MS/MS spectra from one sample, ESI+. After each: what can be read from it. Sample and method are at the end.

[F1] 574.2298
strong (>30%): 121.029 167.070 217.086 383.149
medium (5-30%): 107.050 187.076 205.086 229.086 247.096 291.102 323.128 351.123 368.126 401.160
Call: C29H36NO11+; most likely C29H32O11 as [M+NH4]+. No structure assigned. Estimated probability 0.98. Observed at 347 s.
Chance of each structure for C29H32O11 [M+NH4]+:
SP(8-8)S, COc1cc(C(O)C2COC(c3cc(OC)c(O)c(OC)c3)C2COC(=O)c2ccc(O)cc2)cc(OC)c1O: 0.25
not listed: 0.75
Fragment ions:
401.160 C22H25O7+ loss of C7H11NO4
383.149 C22H23O6+ loss of C7H13NO5
368.126 C21H20O6+•
351.123 C21H19O5+
323.128 C20H19O4+
291.102 C19H15O3+
247.096 C14H15O4+
229.086 C14H13O3+
217.086 C13H13O3+
205.086 C12H13O3+
187.076 C12H11O2+
167.070 C9H11O3+
121.029 C7H5O2+
107.050 C7H7O+

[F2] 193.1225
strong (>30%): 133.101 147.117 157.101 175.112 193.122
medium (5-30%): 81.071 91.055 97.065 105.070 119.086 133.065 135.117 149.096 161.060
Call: Ion formula C12H17O2+; adduct and structure open. Possibly formed in the source. Estimated probability 1.00. Observed at 348 s.
Fragment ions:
193.122 precursor
175.112 C12H15O+ loss of H2O
157.101 C12H13+ loss of 2 H2O
149.096 C10H13O+ loss of C2H4O
147.117 C11H15+ loss of CH2O2
135.117 C10H15+ loss of C2H2O2
133.101 C10H13+ loss of C2H4O2
133.065 C9H9O+ loss of C3H8O
119.086 C9H11+ loss of C3H6O2
105.070 C8H9+ loss of C4H8O2
97.065 C6H9O+ loss of C6H8O
91.055 C7H7+ loss of C5H10O2
81.071 C6H9+ loss of C6H8O2

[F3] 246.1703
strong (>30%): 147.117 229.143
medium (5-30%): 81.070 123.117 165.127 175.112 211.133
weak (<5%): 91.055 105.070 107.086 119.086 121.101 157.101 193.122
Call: Ion formula C12H24NO4+; adduct and structure open. Likely class: Fatty Acyls. Estimated probability 1.00. Observed at 349 s.
Fragment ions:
229.143 C12H21O4+ loss of NH3
211.133 C12H19O3+ loss of H2O + NH3
175.112 C12H15O+ loss of H9NO3
165.127 C11H17O+ loss of CH7NO3
157.101 C12H13+ loss of H11NO4
147.117 C11H15+ loss of CH9NO4
123.117 C9H15+ loss of C3H9NO4
105.070 C8H9+ loss of C4H15NO4
81.070 C6H9+ loss of C6H15NO4

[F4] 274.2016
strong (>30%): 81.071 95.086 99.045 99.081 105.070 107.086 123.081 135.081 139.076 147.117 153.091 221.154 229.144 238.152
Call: Ion formula probably C14H28NO4+. Estimated probability 0.80. Observed at 350 s.
Fragment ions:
229.144 C12H21O4+ loss of C2H7N
221.154 C14H21O2+ loss of 2 H2O + NH3
147.117 C11H15+ loss of C3H13NO4
139.076 C8H11O2+ loss of C6H17NO2
135.081 C9H11O+ loss of C5H17NO3
123.081 C8H11O+ loss of C6H17NO3
107.086 C8H11+ loss of C6H17NO4
105.070 C8H9+ loss of C6H19NO4
99.081 C6H11O+ loss of C8H17NO3
99.045 C5H7O2+ loss of C9H21NO2
95.086 C7H11+ loss of C7H17NO4
81.071 C6H9+ loss of C8H19NO4

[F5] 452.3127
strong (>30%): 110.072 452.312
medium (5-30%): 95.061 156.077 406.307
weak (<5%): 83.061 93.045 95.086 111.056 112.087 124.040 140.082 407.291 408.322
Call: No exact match. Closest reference: FA 14:1 amide of histidine ([M+H]+ 364.2595), shifted by +88.0524 (+C4H8O2). Likely C24H41N3O5, observed as [M+H]+. The formula is firmer than the structure. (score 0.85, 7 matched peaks). Observed at 352 s.
Fragment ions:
452.312 precursor
406.307 C23H40N3O3+ loss of CH2O2
156.077 C6H10N3O2+
110.072 C5H8N3+
95.086 C7H11+
95.061 C5H7N2+
93.045 C5H5N2+
83.061 C4H7N2+

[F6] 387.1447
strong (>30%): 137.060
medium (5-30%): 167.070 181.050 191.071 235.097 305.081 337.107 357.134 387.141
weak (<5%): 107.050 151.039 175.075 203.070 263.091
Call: Ion formula C21H23O7+; adduct and structure open. Estimated probability 1.00. Observed at 358 s.
Fragment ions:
387.141 precursor
357.134 C20H21O6+ loss of CH2O
337.107 C20H17O5+ loss of CH6O2
305.081 C19H13O4+ loss of C2H10O3
263.091 C14H15O5+ loss of C7H8O2
235.097 C13H15O4+ loss of C8H8O3
203.070 C12H11O3+ loss of C9H12O4
191.071 C11H11O3+ loss of C10H12O4
181.050 C9H9O4+
175.075 C11H11O2+
167.070 C9H11O3+
151.039 C8H7O3+
137.060 C8H9O2+

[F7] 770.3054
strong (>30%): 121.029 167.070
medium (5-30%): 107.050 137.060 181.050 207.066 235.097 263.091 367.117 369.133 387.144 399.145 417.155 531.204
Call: C39H48NO15+; most likely C39H44O15 as [M+NH4]+. No structure assigned. Estimated probability 0.93. Observed at 362 s.
Chance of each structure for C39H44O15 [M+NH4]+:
COc1cc(C(O)C(CO)Oc2c(OC)cc(C3OCC(C(O)c4cc(OC)c(O)c(OC)c4)C3COC(=O)c3ccc(O)cc3)cc2OC)ccc1O: 0.20
not listed: 0.80
Fragment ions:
531.204 C31H31O8+
417.155 C22H25O8+
399.145 C22H23O7+
387.144 C21H23O7+
369.133 C21H21O6+
367.117 C21H19O6+
263.091 C14H15O5+
235.097 C13H15O4+
207.066 C11H11O4+
181.050 C9H9O4+
167.070 C9H11O3+
137.060 C8H9O2+
121.029 C7H5O2+
107.050 C7H7O+

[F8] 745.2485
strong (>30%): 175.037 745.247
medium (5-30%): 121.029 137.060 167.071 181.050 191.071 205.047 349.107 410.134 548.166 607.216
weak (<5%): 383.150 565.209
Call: C38H42NaO14+; most likely C38H42O14 as [M+Na]+. No structure assigned. Another ion of the same compound would help confirm this. Estimated probability 0.90. Observed at 364 s.
Fragment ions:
745.247 precursor
548.166 C28H29NaO10+•
410.134 C21H23NaO7+•
383.150 C22H23O6+
349.107 C21H17O5+
205.047 C9H10NaO4+
191.071 C11H11O3+
181.050 C9H9O4+
175.037 C8H8NaO3+
167.071 C9H11O3+
137.060 C8H9O2+
121.029 C7H5O2+

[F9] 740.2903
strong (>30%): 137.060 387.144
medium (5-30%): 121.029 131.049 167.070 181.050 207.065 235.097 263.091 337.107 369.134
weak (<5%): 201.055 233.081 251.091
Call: C38H46NO14+; most likely C38H42O14 as [M+NH4]+. No structure assigned. Estimated probability 0.98. Observed at 364 s.
Fragment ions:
387.144 C21H23O7+
369.134 C21H21O6+
337.107 C20H17O5+
263.091 C14H15O5+
251.091 C13H15O5+
235.097 C13H15O4+
233.081 C13H13O4+
207.065 C11H11O4+
181.050 C9H9O4+
167.070 C9H11O3+
137.060 C8H9O2+
131.049 C9H7O+
121.029 C7H5O2+

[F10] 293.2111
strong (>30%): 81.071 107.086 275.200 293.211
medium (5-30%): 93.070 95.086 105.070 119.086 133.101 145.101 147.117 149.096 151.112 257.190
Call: Ion formula C18H29O3+; adduct and structure open. Estimated probability 1.00. Observed at 365 s.
Fragment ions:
293.211 precursor
275.200 C18H27O2+ loss of H2O
257.190 C18H25O+ loss of 2 H2O
151.112 C10H15O+ loss of C8H14O2
149.096 C10H13O+ loss of C8H16O2
147.117 C11H15+ loss of C7H14O3
145.101 C11H13+ loss of C7H16O3
133.101 C10H13+ loss of C8H16O3
119.086 C9H11+ loss of C9H18O3
107.086 C8H11+ loss of C10H18O3
105.070 C8H9+ loss of C10H20O3
95.086 C7H11+ loss of C11H18O3
93.070 C7H9+
81.071 C6H9+

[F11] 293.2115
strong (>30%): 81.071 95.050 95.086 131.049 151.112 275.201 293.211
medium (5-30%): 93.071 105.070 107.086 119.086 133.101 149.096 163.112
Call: Ion formula C18H29O3+; adduct and structure open. Estimated probability 1.00. Observed at 371 s.
Fragment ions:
293.211 precursor
275.201 C18H27O2+ loss of H2O
163.112 C11H15O+ loss of C7H14O2
151.112 C10H15O+ loss of C8H14O2
149.096 C10H13O+ loss of C8H16O2
133.101 C10H13+ loss of C8H16O3
131.049 C9H7O+ loss of C9H22O2
119.086 C9H11+ loss of C9H18O3
107.086 C8H11+ loss of C10H18O3
105.070 C8H9+ loss of C10H20O3
95.086 C7H11+ loss of C11H18O3
95.050 C6H7O+ loss of C12H22O2
93.071 C7H9+
81.071 C6H9+

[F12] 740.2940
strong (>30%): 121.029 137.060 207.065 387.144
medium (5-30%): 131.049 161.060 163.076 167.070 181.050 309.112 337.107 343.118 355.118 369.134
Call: C38H46NO14+; most likely C38H42O14 as [M+NH4]+. No structure assigned. Estimated probability 0.97. Observed at 372 s.
Fragment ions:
387.144 C21H23O7+
369.134 C21H21O6+
355.118 C20H19O6+
343.118 C19H19O6+
337.107 C20H17O5+
309.112 C19H17O4+
207.065 C11H11O4+
181.050 C9H9O4+
167.070 C9H11O3+
163.076 C10H11O2+
161.060 C10H9O2+
137.060 C8H9O2+
131.049 C9H7O+
121.029 C7H5O2+

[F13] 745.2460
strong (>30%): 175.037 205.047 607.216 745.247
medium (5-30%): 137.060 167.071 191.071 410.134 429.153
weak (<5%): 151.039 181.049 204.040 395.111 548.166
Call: C38H42NaO14+; most likely C38H42O14 as [M+Na]+. No structure assigned. Another ion of the same compound would help confirm this. Estimated probability 0.91. Observed at 373 s.
Fragment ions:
745.247 precursor
607.216 C31H36NaO11+ loss of C7H6O3
548.166 C28H29NaO10+•
429.153 C21H26NaO8+
410.134 C21H23NaO7+•
395.111 C20H20NaO7+
205.047 C9H10NaO4+
191.071 C11H11O3+
181.049 C9H9O4+
175.037 C8H8NaO3+
167.071 C9H11O3+
151.039 C8H7O3+
137.060 C8H9O2+

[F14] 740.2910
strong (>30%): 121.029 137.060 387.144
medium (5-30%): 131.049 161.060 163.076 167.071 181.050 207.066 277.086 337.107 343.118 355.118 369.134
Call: C38H46NO14+; most likely C38H42O14 as [M+NH4]+. No structure assigned. Estimated probability 0.97. Observed at 373 s.
Fragment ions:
387.144 C21H23O7+
369.134 C21H21O6+
355.118 C20H19O6+
343.118 C19H19O6+
337.107 C20H17O5+
277.086 C18H13O3+
207.066 C11H11O4+
181.050 C9H9O4+
167.071 C9H11O3+
163.076 C10H11O2+
161.060 C10H9O2+
137.060 C8H9O2+
131.049 C9H7O+
121.029 C7H5O2+

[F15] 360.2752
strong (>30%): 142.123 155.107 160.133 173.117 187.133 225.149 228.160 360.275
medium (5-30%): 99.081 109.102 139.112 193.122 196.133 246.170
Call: C19H38NO5+; most likely C19H37NO5 as [M+H]+. No structure assigned. Estimated probability 0.88. Observed at 374 s.
Fragment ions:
360.275 precursor
246.170 C12H24NO4+ loss of C7H14O
228.160 C12H22NO3+ loss of C7H16O2
196.133 C11H18NO2+ loss of C8H20O3
193.122 C12H17O2+ loss of C7H21NO3
187.133 C10H19O3+ loss of C9H19NO2
173.117 C9H17O3+ loss of C10H21NO2
160.133 C8H18NO2+
155.107 C9H15O2+
142.123 C8H16NO+
139.112 C9H15O+
109.102 C8H13+
99.081 C6H11O+

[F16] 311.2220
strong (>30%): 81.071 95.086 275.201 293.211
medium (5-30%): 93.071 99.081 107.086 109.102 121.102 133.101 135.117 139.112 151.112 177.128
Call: Ion formula C18H31O4+; adduct and structure open. Estimated probability 1.00. Observed at 376 s.
Fragment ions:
293.211 C18H29O3+ loss of H2O
275.201 C18H27O2+ loss of 2 H2O
177.128 C12H17O+ loss of C6H14O3
151.112 C10H15O+ loss of C8H16O3
139.112 C9H15O+ loss of C9H16O3
135.117 C10H15+ loss of C8H16O4
133.101 C10H13+ loss of C8H18O4
121.102 C9H13+ loss of C9H18O4
109.102 C8H13+
107.086 C8H11+
99.081 C6H11O+
95.086 C7H11+
93.071 C7H9+
81.071 C6H9+

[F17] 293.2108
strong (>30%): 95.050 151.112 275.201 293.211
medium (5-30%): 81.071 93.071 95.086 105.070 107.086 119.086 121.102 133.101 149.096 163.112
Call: Ion formula C18H29O3+; adduct and structure open. Estimated probability 1.00. Observed at 376 s.
Fragment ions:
293.211 precursor
275.201 C18H27O2+ loss of H2O
163.112 C11H15O+ loss of C7H14O2
151.112 C10H15O+ loss of C8H14O2
149.096 C10H13O+ loss of C8H16O2
133.101 C10H13+ loss of C8H16O3
121.102 C9H13+ loss of C9H16O3
119.086 C9H11+ loss of C9H18O3
107.086 C8H11+ loss of C10H18O3
105.070 C8H9+ loss of C10H20O3
95.086 C7H11+ loss of C11H18O3
95.050 C6H7O+ loss of C12H22O2
93.071 C7H9+
81.071 C6H9+

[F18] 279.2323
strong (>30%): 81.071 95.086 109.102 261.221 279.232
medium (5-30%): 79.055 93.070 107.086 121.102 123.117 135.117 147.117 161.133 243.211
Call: Ion formula C18H31O2+; adduct and structure open. Likely class: Fatty Acyls. Estimated probability 1.00. Observed at 380 s.
Fragment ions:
279.232 precursor
261.221 C18H29O+ loss of H2O
243.211 C18H27+ loss of 2 H2O
161.133 C12H17+ loss of C6H14O2
147.117 C11H15+ loss of C7H16O2
135.117 C10H15+ loss of C8H16O2
123.117 C9H15+ loss of C9H16O2
121.102 C9H13+ loss of C9H18O2
109.102 C8H13+ loss of C10H18O2
107.086 C8H11+ loss of C10H20O2
95.086 C7H11+ loss of C11H20O2
93.070 C7H9+ loss of C11H22O2
81.071 C6H9+ loss of C12H22O2
79.055 C6H7+

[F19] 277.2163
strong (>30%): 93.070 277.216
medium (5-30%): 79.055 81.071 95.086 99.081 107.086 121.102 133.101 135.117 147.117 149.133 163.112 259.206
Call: Ion formula C18H29O2+; adduct and structure open. Estimated probability 1.00. Observed at 383 s.
Fragment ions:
277.216 precursor
259.206 C18H27O+ loss of H2O
163.112 C11H15O+ loss of C7H14O
149.133 C11H17+ loss of C7H12O2
147.117 C11H15+ loss of C7H14O2
135.117 C10H15+ loss of C8H14O2
133.101 C10H13+ loss of C8H16O2
121.102 C9H13+ loss of C9H16O2
107.086 C8H11+ loss of C10H18O2
99.081 C6H11O+ loss of C12H18O
95.086 C7H11+ loss of C11H18O2
93.070 C7H9+ loss of C11H20O2
81.071 C6H9+ loss of C12H20O2
79.055 C6H7+ loss of C12H22O2

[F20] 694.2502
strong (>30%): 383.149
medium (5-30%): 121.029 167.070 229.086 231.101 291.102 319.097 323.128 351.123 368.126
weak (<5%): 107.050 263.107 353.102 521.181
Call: C36H40NO13+; most likely C36H36O13 as [M+NH4]+. No structure assigned. Estimated probability 0.93. Observed at 385 s.
Fragment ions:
521.181 C29H29O9+ loss of C7H11NO4
383.149 C22H23O6+
368.126 C21H20O6+•
351.123 C21H19O5+
323.128 C20H19O4+
319.097 C20H15O4+
291.102 C19H15O3+
231.101 C14H15O3+
229.086 C14H13O3+
167.070 C9H11O3+
121.029 C7H5O2+

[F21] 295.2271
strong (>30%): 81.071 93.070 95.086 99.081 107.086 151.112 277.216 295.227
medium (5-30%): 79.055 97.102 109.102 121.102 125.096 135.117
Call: Ion formula C18H31O3+; adduct and structure open. Estimated probability 1.00. Observed at 388 s.
Fragment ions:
295.227 precursor
277.216 C18H29O2+ loss of H2O
151.112 C10H15O+ loss of C8H16O2
135.117 C10H15+ loss of C8H16O3
125.096 C8H13O+ loss of C10H18O2
121.102 C9H13+ loss of C9H18O3
109.102 C8H13+ loss of C10H18O3
107.086 C8H11+ loss of C10H20O3
99.081 C6H11O+ loss of C12H20O2
97.102 C7H13+ loss of C11H18O3
95.086 C7H11+
93.070 C7H9+
81.071 C6H9+
79.055 C6H7+

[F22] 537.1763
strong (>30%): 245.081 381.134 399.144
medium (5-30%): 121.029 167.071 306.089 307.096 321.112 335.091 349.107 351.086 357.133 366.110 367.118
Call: Ion formula C29H29O10+; adduct and structure open. Estimated probability 0.96. Observed at 391 s.
Fragment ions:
399.144 C22H23O7+ loss of C7H6O3
381.134 C22H21O6+ loss of C7H8O4
367.118 C21H19O6+ loss of C8H10O4
366.110 C21H18O6+•
357.133 C20H21O6+ loss of C9H8O4
351.086 C20H15O6+ loss of C9H14O4
349.107 C21H17O5+ loss of C8H12O5
335.091 C20H15O5+
321.112 C20H17O4+
307.096 C19H15O4+
245.081 C14H13O4+
167.071 C9H11O3+
121.029 C7H5O2+

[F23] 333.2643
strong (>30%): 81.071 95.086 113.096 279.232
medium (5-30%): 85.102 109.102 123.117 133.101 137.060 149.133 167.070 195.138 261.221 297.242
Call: C18H37O5+; most likely C18H36O5 as [M+H]+. No structure assigned. Estimated probability 0.95. Observed at 391 s.
Chance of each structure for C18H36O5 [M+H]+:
CCCCCC(O)C(O)CC(O)CCCCCCCCC(=O)O (in silico): 0.05
9,10,13-trihydroxystearic acid, CCCCCC(O)CCC(O)C(O)CCCCCCCC(=O)O: 0.04
9,12,13-trihydroxyoctadecanoic acid, CCCCCC(O)C(O)CCC(O)CCCCCCCC(=O)O (in silico): 0.03
not listed: 0.88
Fragment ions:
297.242 C18H33O3+ loss of 2 H2O
279.232 C18H31O2+ loss of 3 H2O
261.221 C18H29O+ loss of H8O4
149.133 C11H17+ loss of C7H20O5
137.060 C8H9O2+ loss of C10H28O3
133.101 C10H13+
123.117 C9H15+
113.096 C7H13O+
109.102 C8H13+
95.086 C7H11+
85.102 C6H13+
81.071 C6H9+

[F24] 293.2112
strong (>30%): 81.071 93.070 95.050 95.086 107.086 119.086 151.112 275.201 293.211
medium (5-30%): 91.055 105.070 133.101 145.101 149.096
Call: Ion formula C18H29O3+; adduct and structure open. Estimated probability 1.00. Observed at 393 s.
Fragment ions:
293.211 precursor
275.201 C18H27O2+ loss of H2O
151.112 C10H15O+ loss of C8H14O2
149.096 C10H13O+ loss of C8H16O2
145.101 C11H13+ loss of C7H16O3
133.101 C10H13+ loss of C8H16O3
119.086 C9H11+ loss of C9H18O3
107.086 C8H11+ loss of C10H18O3
105.070 C8H9+ loss of C10H20O3
95.086 C7H11+ loss of C11H18O3
95.050 C6H7O+ loss of C12H22O2
93.070 C7H9+
91.055 C7H7+
81.071 C6H9+

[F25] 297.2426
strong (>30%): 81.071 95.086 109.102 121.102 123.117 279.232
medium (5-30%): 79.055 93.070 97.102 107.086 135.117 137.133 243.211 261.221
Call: Ion formula C18H33O3+; adduct and structure open. Estimated probability 1.00. Observed at 394 s.
Fragment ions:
279.232 C18H31O2+ loss of H2O
261.221 C18H29O+ loss of 2 H2O
243.211 C18H27+ loss of 3 H2O
137.133 C10H17+ loss of C8H16O3
135.117 C10H15+ loss of C8H18O3
123.117 C9H15+ loss of C9H18O3
121.102 C9H13+ loss of C9H20O3
109.102 C8H13+ loss of C10H20O3
107.086 C8H11+ loss of C10H22O3
97.102 C7H13+
95.086 C7H11+
93.070 C7H9+
81.071 C6H9+
79.055 C6H7+

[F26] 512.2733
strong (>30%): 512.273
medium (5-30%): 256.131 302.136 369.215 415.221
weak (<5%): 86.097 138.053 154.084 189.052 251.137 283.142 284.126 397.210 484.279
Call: C26H39N3NaO6+; most likely C26H39N3O6 as [M+Na]+. No structure assigned. Likely class: Carboxylic acids and derivatives. Estimated probability 0.97. Observed at 394 s.
Fragment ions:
512.273 precursor
484.279 C25H39N3NaO5+ loss of CO
415.221 C21H32N2NaO5+ loss of C5H7NO
397.210 C21H30N2NaO4+ loss of C5H9NO2
369.215 C20H30N2NaO3+ loss of C6H9NO3
283.142 C15H20N2NaO2+
251.137 C11H20N2NaO3+
189.052 C9H10NaO3+
154.084 C6H13NNaO2+
138.053 C5H9NNaO2+
86.097 C5H12N+

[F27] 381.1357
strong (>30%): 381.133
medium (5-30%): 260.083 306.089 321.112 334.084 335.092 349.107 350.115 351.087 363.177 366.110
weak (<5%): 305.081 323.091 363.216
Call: Ion formula C22H21O6+; adduct and structure open. Estimated probability 0.99. Observed at 395 s.
Fragment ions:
381.133 precursor
366.110 C21H18O6+•
351.087 C20H15O6+ loss of C2H6
350.115 C21H18O5+•
349.107 C21H17O5+ loss of CH4O
335.092 C20H15O5+ loss of C2H6O
334.084 C20H14O5+•
323.091 C19H15O5+ loss of C3H6O
321.112 C20H17O4+ loss of C2H4O2
306.089 C19H14O4+•
305.081 C19H13O4+ loss of C3H8O2
260.083 C18H12O2+•

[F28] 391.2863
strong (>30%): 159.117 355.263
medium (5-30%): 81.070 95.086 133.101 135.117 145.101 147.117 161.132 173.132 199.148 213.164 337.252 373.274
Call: C24H39O4+; most likely C24H38O4 as [M+H]+. No structure assigned. Likely class: Steroids and steroid derivatives. Estimated probability 0.80. Observed at 395 s.
Chance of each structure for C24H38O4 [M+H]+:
CC(CCC(=O)O)C1CCC2C3CC(=O)C4CC(O)CCC4(C)C3CCC12C: 0.09
3beta,7beta-Dihydroxychol-5-en-24-oic Acid, CC(CCC(=O)O)C1CCC2C3C(O)C=C4CC(O)CCC4(C)C3CCC12C: 0.05
not listed: 0.86
Fragment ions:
373.274 C24H37O3+ loss of H2O
355.263 C24H35O2+ loss of 2 H2O
337.252 C24H33O+ loss of 3 H2O
213.164 C16H21+ loss of C8H18O4
199.148 C15H19+ loss of C9H20O4
173.132 C13H17+
161.132 C12H17+
159.117 C12H15+
147.117 C11H15+
145.101 C11H13+
135.117 C10H15+
133.101 C10H13+
95.086 C7H11+
81.070 C6H9+

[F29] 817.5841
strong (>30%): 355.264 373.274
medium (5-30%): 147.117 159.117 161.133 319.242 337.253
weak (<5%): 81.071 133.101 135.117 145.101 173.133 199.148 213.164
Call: Ion formula C48H81O10+; adduct and structure open. Estimated probability 1.00. Observed at 398 s.
Chance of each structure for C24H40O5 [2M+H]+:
Muricholic acid, CC(CCC(=O)O)C1CCC2C3C(O)C(O)C4CC(O)CCC4(C)C3CCC12C: 0.30
not listed: 0.70
Fragment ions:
373.274 C24H37O3+
355.264 C24H35O2+
337.253 C24H33O+
319.242 C24H31+
213.164 C16H21+
173.133 C13H17+
161.133 C12H17+
159.117 C12H15+
147.117 C11H15+
145.101 C11H13+
81.071 C6H9+

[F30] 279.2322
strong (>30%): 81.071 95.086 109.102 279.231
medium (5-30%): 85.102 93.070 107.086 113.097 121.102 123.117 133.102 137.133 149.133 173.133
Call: C18H30O2, [M+H]+: FA 18:3 or an isomer (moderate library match). Observed at 399 s.
Fragment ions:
279.231 precursor
149.133 C11H17+ loss of C7H14O2
137.133 C10H17+ loss of C8H14O2
133.102 C10H13+ loss of C8H18O2
123.117 C9H15+ loss of C9H16O2
121.102 C9H13+ loss of C9H18O2
109.102 C8H13+ loss of C10H18O2
107.086 C8H11+ loss of C10H20O2
95.086 C7H11+ loss of C11H20O2
93.070 C7H9+ loss of C11H22O2
81.071 C6H9+ loss of C12H22O2

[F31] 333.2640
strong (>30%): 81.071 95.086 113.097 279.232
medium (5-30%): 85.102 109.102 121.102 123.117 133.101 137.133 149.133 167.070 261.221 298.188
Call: C18H37O5+; most likely C18H36O5 as [M+H]+. No structure assigned. Estimated probability 0.95. Observed at 400 s.
Chance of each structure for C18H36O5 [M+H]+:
CCCCCC(O)C(O)CC(O)CCCCCCCCC(=O)O (in silico): 0.05
9,10,13-trihydroxystearic acid, CCCCCC(O)CCC(O)C(O)CCCCCCCC(=O)O: 0.04
9,12,13-trihydroxyoctadecanoic acid, CCCCCC(O)C(O)CCC(O)CCCCCCCC(=O)O (in silico): 0.03
not listed: 0.88
Fragment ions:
279.232 C18H31O2+ loss of 3 H2O
261.221 C18H29O+ loss of H8O4
149.133 C11H17+ loss of C7H20O5
137.133 C10H17+ loss of C8H20O5
133.101 C10H13+
123.117 C9H15+
121.102 C9H13+
113.097 C7H13O+
109.102 C8H13+
95.086 C7H11+
85.102 C6H13+
81.071 C6H9+

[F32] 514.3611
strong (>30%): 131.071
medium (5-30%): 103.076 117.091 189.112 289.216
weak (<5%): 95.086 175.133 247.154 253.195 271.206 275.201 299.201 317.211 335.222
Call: C24H52NO10+; most likely C24H48O10 as [M+NH4]+. No structure assigned. Estimated probability 0.96. Observed at 400 s.
Chance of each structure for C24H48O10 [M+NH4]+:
CC(O)COC(C)COC(C)COC(C)COC(C)COC(C)COC(C)COC(C)C(=O)O (in silico): 0.13
CC(O)COC(C)COC(C)COC(C)COC(C)COC(C)COC(C)COCCC(=O)O: 0.10
CC(O)COC(C)COC(C)COC(C)C(=O)OC(C)COC(C)COC(C)COC(C)CO: 0.04
not listed: 0.73
Fragment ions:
189.112 C9H17O4+
131.071 C6H11O3+
117.091 C6H13O2+
103.076 C5H11O2+

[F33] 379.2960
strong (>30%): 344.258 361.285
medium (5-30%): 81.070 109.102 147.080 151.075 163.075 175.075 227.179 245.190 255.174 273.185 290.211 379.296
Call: Ion formula C22H39N2O3+; adduct and structure open. Estimated probability 0.99. Observed at 401 s.
Fragment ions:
379.296 precursor
361.285 C22H37N2O2+ loss of H2O
344.258 C22H34NO2+ loss of H2O + NH3
290.211 C18H28NO2+ loss of C4H11NO
245.190 C17H25O+ loss of C5H14N2O2
175.075 C11H11O2+
163.075 C10H11O2+
151.075 C9H11O2+
147.080 C10H11O+
109.102 C8H13+
81.070 C6H9+

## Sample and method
Species: Mus musculus
Mass spectrometer: Q Exactive
Preparation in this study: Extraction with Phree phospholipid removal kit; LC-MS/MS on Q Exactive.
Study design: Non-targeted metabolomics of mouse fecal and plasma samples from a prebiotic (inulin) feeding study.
Treatment: inulin prebiotic
Extract: Phree phospholipid removal kit
Data set: Plasma and Fecal Samples
